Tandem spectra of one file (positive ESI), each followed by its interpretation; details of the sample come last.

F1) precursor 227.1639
55.0545  31 C4H7+ (C9H16O3 lost)
67.0544  76 C5H7+ (C8H16O3 lost)
69.0700  32 C5H9+ (C8H14O3 lost)
79.0543  39 C6H7+ (C7H16O3 lost)
81.0699  100 C6H9+ (C7H14O3 lost)
93.0699  72 C7H9+ (C6H14O3 lost)
95.0855  41 C7H11+ (C6H12O3 lost)
107.0855  38 C8H11+ (C5H12O3 lost)
135.1167  28 C10H15+ (C3H8O3 lost)
149.1325  53 C11H17+ (C2H6O3 lost)
Assignment: Likely formula C13H22O3 ([M+H]+, ion C13H23O3+). (p = 0.78). Observed at 198 s.

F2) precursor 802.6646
60.0810  5 C3H10N+
71.0730  4
86.0963  28 C5H12N+
98.9841  4
104.1069  2
124.9997  21 C2H6O4P+
184.0732  100 C5H15NO4P+
185.0769  2
Assignment: [M+H]+ of PC O-38:1, C46H92NO7P (rule-based lipid annotation). Only the total of carbons and double bonds is known. Observed at 217 s.

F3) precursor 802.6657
60.0810  6 C3H10N+
71.0730  4
86.0964  30 C5H12N+
98.9842  4
104.1069  2
124.9998  22 C2H6O4P+
184.0733  100 C5H15NO4P+
Assignment: [M+H]+ of PC O-38:1, C46H92NO7P (rule-based lipid annotation). Observed at 238 s.

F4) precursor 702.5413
55.0546  21 C4H7+
57.0702  17 C4H9+
67.0544  24 C5H7+
69.0699  28 C5H9+
81.0699  23 C6H9+
83.0854  17 C6H11+
95.0855  21 C7H11+
184.0737  14 C5H15NO4P+
339.2889  100 C21H39O3+
364.2607  25 C18H39NO4P+
Assignment: The ion is C39H77NO7P+. Class: Glycerophospholipids. (p = 0.99). Observed at 245 s.

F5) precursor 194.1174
58.0654  23 C3H8N+ (C8H8O2 lost)
107.0491  16 C7H7O+ (C4H9NO lost)
111.0916  13
112.0869  13
135.0440  94 C8H7O2+ (C3H9N lost)
136.0870  14
153.1134  12
174.1279  10
177.1132  10
194.1176  100 C11H16NO2+ (precursor)
Assignment: The ion is C11H16NO2+. (p = 1.00). Observed at 224 s.

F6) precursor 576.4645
57.0702  31 C4H9+
71.0855  20 C5H11+
73.0284  23 C3H5O2+
77.0055  11 C2H5OS+
85.1011  11 C6H13+
97.1011  8 C7H13+
105.0005  100 C3H5O2S+
273.1881  8 C15H29O2S+
345.2091  14
531.4073  15 C30H59O5S+ (C2H7N lost)
Assignment: Likely formula C32H62O5S ([M+NH4]+, ion C32H66NO5S+). Class: Carboxylic acids and derivatives. (p = 0.91). Observed at 225 s.
Structure candidates for C32H62O5S [M+NH4]+, most likely first: CCCCCCCCCCCCCCOC(=O)CCS(=O)CCC(=O)OCCCCCCCCCCCC (in silico) (20%); not listed (80%)

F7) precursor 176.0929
82.0525  59
93.0447  24 C5H5N2+ (C3H5N3 lost)
94.0526  21 C5H6N2+•
95.0604  36 C5H7N2+ (C3H3N3 lost)
134.0712  90 C7H8N3+ (CH2N2 lost)
135.0666  63 C6H7N4+ (C2H3N lost)
135.0791  100 C7H9N3+•
136.0743  65 C6H8N4+•
149.0819  30 C7H9N4+ (HCN lost)
176.0930  78 C8H10N5+ (precursor)
Assignment: The ion is C8H10N5+. (p = 0.99). Observed at 270 s.

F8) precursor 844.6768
60.0810  6 C3H10N+
71.0729  4
86.0963  33 C5H12N+
98.9841  4 H4O4P+
104.1069  2
124.9997  23 C2H6O4P+
184.0732  100 C5H15NO4P+
Assignment: Lipid: PC 40:1 (C48H94NO8P, [M+H]+). Observed at 192 s.

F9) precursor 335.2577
55.0546  41 C4H7+
67.0544  75 C5H7+
79.0543  48 C6H7+
81.0699  100 C6H9+
91.0542  51 C7H7+
93.0700  65 C7H9+
95.0855  77 C7H11+
105.0699  43 C8H9+
303.2316  41 C20H31O2+ (CH4O lost)
335.2571  71 C21H35O3+ (precursor)
Assignment: The ion is C21H35O3+. (p = 1.00). Observed at 196 s.

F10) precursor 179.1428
67.0543  88 C5H7+ (C7H12O lost)
79.0542  59 C6H7+ (C6H12O lost)
81.0699  98 C6H9+ (C6H10O lost)
91.0542  53 C7H7+ (C5H12O lost)
93.0699  41 C7H9+ (C5H10O lost)
95.0855  81 C7H11+ (C5H8O lost)
105.0699  33 C8H9+ (C4H10O lost)
119.0855  50 C9H11+ (C3H8O lost)
161.1323  33 C12H17+ (H2O lost)
179.1429  100 C12H19O+ (precursor)
Assignment: The ion is C12H19O+. (p = 1.00). Observed at 191 s.

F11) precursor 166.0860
83.0603  4
103.0542  8 C8H7+ (CH5NO2 lost)
107.0490  3 C7H7O+ (C2H5NO lost)
120.0808  100 C8H10N+ (CH2O2 lost)
124.0870  28
131.0491  2 C9H7O+ (H2O + NH3 lost)
166.0856  5 C9H12NO2+ (precursor)
Assignment: Phenylalanine, C9H11NO2, [M+H]+, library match (level 2). SMILES NC(Cc1ccccc1)C(=O)O. Compound class: Organic acids and derivatives / Carboxylic acids and derivatives. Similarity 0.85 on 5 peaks. Observed at 217 s.

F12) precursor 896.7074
71.0730  5
86.0964  32 C5H12N+
98.9841  5 H4O4P+
124.9998  23 C2H6O4P+
184.0733  100 C5H15NO4P+
Assignment: Lipid: PC 44:3 (C52H98NO8P, [M+H]+). Observed at 237 s.

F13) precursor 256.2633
55.0545  2 C4H7+
57.0702  10 C4H9+ (C12H25NO lost)
69.0699  2 C5H9+ (C11H25NO lost)
71.0855  3 C5H11+ (C11H23NO lost)
74.0600  4 C3H8NO+ (C13H26 lost)
83.0855  1 C6H11+ (C10H23NO lost)
88.0756  15 C4H10NO+ (C12H24 lost)
102.0913  8 C5H12NO+ (C11H22 lost)
116.1069  3 C6H14NO+ (C10H20 lost)
256.2633  100 C16H34NO+ (precursor)
Assignment: Putatively Palmitamide (C16H33NO, [M+H]+): CCCCCCCCCCCCCCCC(N)=O Shorthand FA 16:0 amide. Chain isomers are possible. Observed at 191 s.

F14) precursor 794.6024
60.0810  6 C3H10N+
71.0730  4
86.0964  32 C5H12N+
98.9842  4
104.1068  2
124.9998  22
184.0733  100
653.5495  3
Assignment: The ion is C44H86NNaO7P+. Class: Glycerophospholipids. Another ion of the same compound would help confirm this. (p = 0.97). Observed at 234 s.

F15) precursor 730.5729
55.0545  33 C4H7+
67.0543  29 C5H7+
69.0699  40 C5H9+
81.0698  31 C6H9+
83.0855  24 C6H11+
93.0698  17 C7H9+
95.0854  28 C7H11+
339.2889  100 C21H39O3+
367.3201  50 C23H43O3+
392.2917  27 C20H43NO4P+
Assignment: [M+H]+ of PE O-36:2, C41H80NO7P. (p = 0.94). Observed at 244 s.

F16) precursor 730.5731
55.0545  33 C4H7+
67.0543  32 C5H7+
69.0699  40 C5H9+
81.0698  33 C6H9+
83.0854  27 C6H11+
93.0698  18 C7H9+
95.0854  33 C7H11+
339.2889  100 C21H39O3+
367.3201  53 C23H43O3+
392.2918  27 C20H43NO4P+
Assignment: The ion is C41H81NO7P+. Class: Glycerophospholipids. (p = 1.00). Observed at 223 s.

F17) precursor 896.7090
71.0730  4
86.0964  32 C5H12N+
98.9841  4 H4O4P+
104.1069  2
124.9998  22 C2H6O4P+
184.0733  100 C5H15NO4P+
Assignment: [M+H]+ of PC 44:3, C52H98NO8P (rule-based lipid annotation). Observed at 210 s.

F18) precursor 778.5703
67.0543  48 C5H7+
79.0543  31 C6H7+
81.0699  38 C6H9+
86.0964  29 C5H12N+
91.0542  37 C7H7+
93.0699  29 C7H9+
95.0855  31 C7H11+
184.0733  100
387.2888  37 C25H39O3+
389.3051  74 C25H41O3+
Assignment: The ion is C43H82NNaO7P+. Another ion of the same compound would help confirm this. (p = 0.92). Observed at 251 s.

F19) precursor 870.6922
71.0729  4
86.0963  33 C5H12N+
98.9841  4 H4O4P+
104.1068  2
124.9997  24 C2H6O4P+
184.0732  100 C5H15NO4P+
Assignment: PC 42:2, C50H96NO8P, [M+H]+; phosphatidylcholine by its class-specific fragments. Observed at 193 s.

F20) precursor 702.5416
55.0546  24 C4H7+
57.0701  16 C4H9+
67.0543  24 C5H7+
69.0699  26 C5H9+
81.0699  26 C6H9+
83.0855  18 C6H11+
95.0855  23 C7H11+
184.0734  18 C5H15NO4P+
339.2890  100 C21H39O3+
364.2609  25 C18H39NO4P+
Assignment: The ion is C39H77NO7P+. (p = 0.99). Observed at 223 s.

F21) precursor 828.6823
60.0810  6 C3H10N+
71.0730  4
86.0963  31 C5H12N+
98.9841  4
104.1069  2
124.9997  23 C2H6O4P+
184.0732  100 C5H15NO4P+
Assignment: Level 3: PC O-40:2 | C48H94NO7P | [M+H]+. Observed at 239 s.

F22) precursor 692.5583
57.0700  2
60.0810  6 C3H10N+
71.0728  2
86.0964  28 C5H12N+
98.9843  3
104.1070  3
124.9998  19 C2H6O4P+
184.0733  100 C5H15NO4P+
551.4995  3
Assignment: Level 3: PC O-30:0 | C38H78NO7P | [M+H]+. Observed at 217 s.

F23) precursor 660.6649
56.0498  5 C3H6N+
67.0544  6 C5H7+
79.0542  5 C6H7+
81.0700  5 C6H9+
82.0651  23 C5H8N+
96.0808  5 C6H10N+
264.2685  21 C18H34N+
280.2999  7 C19H38N+
292.2997  100 C20H38N+
310.3102  9 C20H40NO+
Assignment: The ion is C44H86NO2+. Class: Sphingolipids. (p = 0.99). Observed at 295 s.

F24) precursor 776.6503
60.0810  6 C3H10N+
71.0730  4
86.0964  30 C5H12N+
98.9841  4 H4O4P+
104.1069  3
124.9998  22 C2H6O4P+
184.0733  100 C5H15NO4P+
185.0768  2
Assignment: ether phosphatidylcholine; PC O-36:0; C44H90NO7P; [M+H]+. Observed at 204 s.

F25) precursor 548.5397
56.0498  6 C3H6N+
67.0543  6 C5H7+
81.0699  6 C6H9+
82.0651  24 C5H8N+
96.0807  5 C6H10N+
252.2683  9 C17H34N+
264.2685  100 C18H34N+
282.2791  8 C18H36NO+
292.2998  26 C20H38N+
548.5400  9 C36H70NO2+ (precursor)
Assignment: [M+H-H2O]+ of Cer 18:1;O2/18:0, C36H71NO3 (rule-based lipid annotation). Observed at 261 s.

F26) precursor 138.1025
56.0498  16 C3H6N+ (C4H6N2 lost)
68.0494  5 C4H6N+ (C3H6N2 lost)
70.0649  7 C4H8N+ (C3H4N2 lost)
82.0650  6 C5H8N+ (C2H4N2 lost)
83.0602  7 C4H7N2+ (C3H5N lost)
95.0604  10 C5H7N2+ (C2H5N lost)
97.0761  20 C5H9N2+ (C2H3N lost)
110.0598  6
121.0760  16 C7H9N2+ (NH3 lost)
138.1024  100 C7H12N3+ (precursor)
Assignment: The ion is C7H12N3+. (p = 1.00). Observed at 220 s.

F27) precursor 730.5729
55.0545  32 C4H7+
67.0543  28 C5H7+
69.0699  38 C5H9+
81.0698  29 C6H9+
83.0855  25 C6H11+
95.0855  26 C7H11+
184.0733  34 C5H15NO4P+
339.2889  100 C21H39O3+
367.3201  51 C23H43O3+
392.2918  27 C20H43NO4P+
Assignment: The ion is C41H81NO7P+. Class: Glycerophospholipids. (p = 1.00). Observed at 201 s.

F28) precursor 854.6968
60.0810  6 C3H10N+
71.0730  4
86.0964  32 C5H12N+
98.9840  4
104.1069  3
124.9998  23 C2H6O4P+
184.0733  100 C5H15NO4P+
Assignment: ether phosphatidylcholine; PC O-42:3; C50H96NO7P; [M+H]+. Observed at 240 s.

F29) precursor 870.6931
71.0729  4
86.0963  32 C5H12N+
98.9841  4
104.1068  2
124.9997  22 C2H6O4P+
184.0732  100 C5H15NO4P+
Assignment: phosphatidylcholine; PC 42:2; C50H96NO8P; [M+H]+. Observed at 224 s.

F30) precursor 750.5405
67.0543  81 C5H7+
79.0542  58 C6H7+
81.0698  62 C6H9+
91.0542  80 C7H7+
93.0698  51 C7H9+
95.0855  47 C7H11+
105.0699  39 C8H9+
184.0733  64 C5H15NO4P+
361.2734  88 C23H37O3+
387.2889  100 C25H39O3+
Assignment: The ion is C43H77NO7P+. Class: Glycerophospholipids. (p = 0.96). Observed at 205 s.

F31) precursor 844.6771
60.0810  5 C3H10N+
71.0730  3
86.0964  30 C5H12N+
98.9841  4
124.9998  21 C2H6O4P+
184.0733  100 C5H15NO4P+
Assignment: PC 40:1, C48H94NO8P, [M+H]+; phosphatidylcholine by its class-specific fragments. Observed at 236 s.

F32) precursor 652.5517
67.0543  64 C5H7+
81.0699  89 C6H9+
93.0699  61 C7H9+
95.0854  58 C7H11+
264.2681  47 C18H34N+
265.2722  65
277.2161  63 C18H29O2+
313.2740  47 C19H37O3+
351.2530  75 C21H35O4+
589.4821  100 C37H65O5+ (C2H9NO lost)
Assignment: The ion is C39H74NO6+. (p = 0.98). Observed at 229 s.

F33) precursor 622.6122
67.0542  7 C5H7+
79.0541  7 C6H7+
81.0699  8 C6H9+
82.0651  26 C5H8N+
96.0806  4
252.2685  7 C17H34N+
264.2684  100 C18H34N+
282.2792  11 C18H36NO+
292.2997  26 C20H38N+
604.6010  9 C40H78NO2+ (H2O lost)
Assignment: ceramide; Cer 18:1;O2/22:0; C40H79NO3; [M+H]+. Observed at 307 s.

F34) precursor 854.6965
60.0810  6 C3H10N+
71.0730  4
86.0964  34 C5H12N+
98.9841  4 H4O4P+
104.1069  3
124.9998  23 C2H6O4P+
184.0732  100 C5H15NO4P+
Assignment: Lipid: PC O-42:3 (C50H96NO7P, [M+H]+). Observed at 195 s.

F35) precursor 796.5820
60.0810  7 C3H10N+
71.0730  6
86.0964  38 C5H12N+
98.9841  5 H4O4P+
104.1069  2
124.9998  23 C2H6O4P+
184.0732  100 C5H15NO4P+
Assignment: The ion is C45H83NO8P+. Class: Glycerophospholipids. (p = 0.94). Observed at 198 s.

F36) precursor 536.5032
56.0498  10 C3H6N+
67.0543  7 C5H7+
79.0543  6 C6H7+
82.0651  22 C5H8N+
95.0855  6 C7H11+
252.2686  17 C17H34N+
264.2686  100 C18H34N+
282.2789  8 C18H36NO+
506.4936  6 C33H64NO2+ (CH2O lost)
518.4930  10 C34H64NO2+ (H2O lost)
Assignment: Fragments are those of a ceramide. Mass fits Cer 18:1;O2/16:1, C34H65NO3, as [M+H]+. Observed at 235 s.

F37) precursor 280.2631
55.0545  53 C4H7+
67.0543  80 C5H7+
69.0699  69 C5H9+
81.0698  100 C6H9+ (C12H25NO lost)
83.0855  49 C6H11+ (C12H23NO lost)
95.0855  96 C7H11+ (C11H23NO lost)
109.1011  51 C8H13+ (C10H21NO lost)
245.2262  45 C18H29+ (H2O + NH3 lost)
263.2368  75 C18H31O+ (NH3 lost)
280.2628  89 C18H34NO+ (precursor)
Assignment: The ion is C18H34NO+. Class: Fatty Acyls. (p = 1.00). Observed at 189 s.

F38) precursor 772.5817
60.0810  6 C3H10N+
71.0729  4
86.0963  31 C5H12N+
98.9841  4 H4O4P+
104.1069  2
124.9997  21 C2H6O4P+
184.0732  100 C5H15NO4P+
631.5640  2
Assignment: The ion is C43H83NO8P+. Class: Glycerophospholipids. (p = 0.99). Observed at 213 s.

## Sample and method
Sample origin: Mus musculus
Instrument: Q Exactive
Preparation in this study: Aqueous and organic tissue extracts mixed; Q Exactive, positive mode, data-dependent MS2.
Method: Q Exactive, positive mode, ddMS2
Extract: aqueous and organic extracts mixed
Material: oesophagus tissue
Data set: Mice GIMap Oesophagus Positive
Repository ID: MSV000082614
